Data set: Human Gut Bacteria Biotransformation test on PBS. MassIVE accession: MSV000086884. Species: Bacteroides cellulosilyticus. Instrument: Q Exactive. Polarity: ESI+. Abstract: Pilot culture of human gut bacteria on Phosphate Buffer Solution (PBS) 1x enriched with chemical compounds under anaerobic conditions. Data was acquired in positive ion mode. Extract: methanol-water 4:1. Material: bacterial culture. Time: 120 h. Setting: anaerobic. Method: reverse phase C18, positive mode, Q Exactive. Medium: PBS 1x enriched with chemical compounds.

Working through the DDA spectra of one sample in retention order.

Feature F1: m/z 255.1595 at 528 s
195.138/100 = C12H19O2+ loss of C2H4O2|149.133/16 = C11H17+|109.101/14 = C8H13+|139.075/13 = C8H11O2+|255.159/12 = C14H23O4+ precursor|151.149/12 = C11H19+|57.070/8 = C4H9+|167.143/7 = C11H19O+ loss of C3H4O3|95.085/7 = C7H11+|137.096/6 = C9H13O+|125.096/5 = C8H13O+|135.081/5 = C9H11O+|191.972/4|193.158/4 = C13H21O+ loss of CH2O3|151.112/4
Annotation: Likely formula C14H22O4 ([M+H]+, ion C14H23O4+). (p = 0.91)

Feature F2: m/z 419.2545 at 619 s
145.061/100 = C5H9N2O3+|116.034/18 = C4H6NO3+|419.254/11 = C23H35N2O5+ precursor|401.244/8 = C23H33N2O4+ loss of H2O|286.217/7 = C19H28NO+|91.054/6 = C7H7+|74.097/4|187.072/4|131.086/3|106.050/3
Annotation: Best ion formula, uncertain: C23H35N2O5+. Another ion of the same compound would help confirm this. (p = 0.87)

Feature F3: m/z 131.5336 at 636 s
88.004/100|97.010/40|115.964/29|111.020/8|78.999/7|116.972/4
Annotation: No annotation.

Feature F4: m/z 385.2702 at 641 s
145.061/100 = C5H9N2O3+|116.034/19 = C4H6NO3+|385.271/16 = C20H37N2O5+ precursor|367.259/11 = C20H35N2O4+ loss of H2O|252.233/5 = C16H30NO+|187.071/4 = C7H11N2O4+|106.050/4
Annotation: Ion formula C20H37N2O5+; adduct and structure open. Likely class: Carboxylic acids and derivatives. (p = 0.99)

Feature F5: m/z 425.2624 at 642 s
425.263/100 = C20H38N2NaO6+ precursor|128.032/20 = C3H7NNaO3+|338.230/19 = C17H33NNaO4+ loss of C3H5NO2|407.250/8|320.219/4 = C17H31NNaO3+|110.021/2 = C3H5NNaO2+|253.272/2|261.874/1|271.281/1|170.874/1|193.236/1|76.891/1|60.005/1
Annotation: Likely formula C20H38N2O6 ([M+Na]+, ion C20H38N2NaO6+). (p = 0.94)

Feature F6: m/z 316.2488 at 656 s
76.040/100 = C2H6NO2+|298.238/21 = C17H32NO3+ loss of H2O|83.086/12 = C6H11+|69.070/10 = C5H9+|149.133/9 = C11H17+|109.101/9 = C8H13+|121.101/9 = C9H13+|135.117/8 = C10H15+|97.101/7 = C7H13+|205.195/7 = C15H25+|95.086/7 = C7H11+|57.070/6 = C4H9+|81.070/6 = C6H9+|67.055/5 = C5H7+|123.117/5 = C9H15+|316.249/5 = C17H34NO4+ precursor|223.205/4 = C15H27O+ loss of C2H7NO3|55.055/4 = C4H7+|74.097/4|107.086/4 = C8H11+|111.117/4 = C8H15+
Annotation: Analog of 3-hydroxyhexadecanoyl glycine (CCCCCCCCCCCCCC(O)CC(=O)NCC(=O)O); mass difference -14.0157, -CH2. 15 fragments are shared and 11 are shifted. Ion C17H34NO4+, neutral C17H33NO4. Reads as one CH2 fewer (demethylated form or lower homolog).

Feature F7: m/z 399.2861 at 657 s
145.061/100 = C5H9N2O3+|116.034/18 = C4H6NO3+|399.286/13 = C21H39N2O5+ precursor|381.275/10 = C21H37N2O4+ loss of H2O|266.249/4|106.050/4
Annotation: Ion formula C21H39N2O5+; adduct and structure open. Likely class: Carboxylic acids and derivatives. (p = 0.92)

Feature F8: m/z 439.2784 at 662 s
439.278/100 = C21H40N2NaO6+ precursor|352.247/21 = C18H35NNaO4+ loss of C3H5NO2|128.032/21 = C3H7NNaO3+|421.269/8|376.875/3|334.238/2 = C20H32NO3+|110.022/2 = C3H5NNaO2+|282.820/2|93.061/2|55.976/2
Annotation: Likely formula C21H40N2O6 ([M+Na]+, ion C21H40N2NaO6+). Likely class: Carboxylic acids and derivatives. (p = 0.98).
Possible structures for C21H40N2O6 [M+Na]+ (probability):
- CCCCCCCCCCCCCC(O)CC(=O)NCC(=O)NC(CO)C(=O)O (in silico) 7%
- CC(C)CCCCCCCCCCC(O)CC(=O)NCC(=O)NC(CO)C(=O)O (in silico) 5%
- none of these 88%
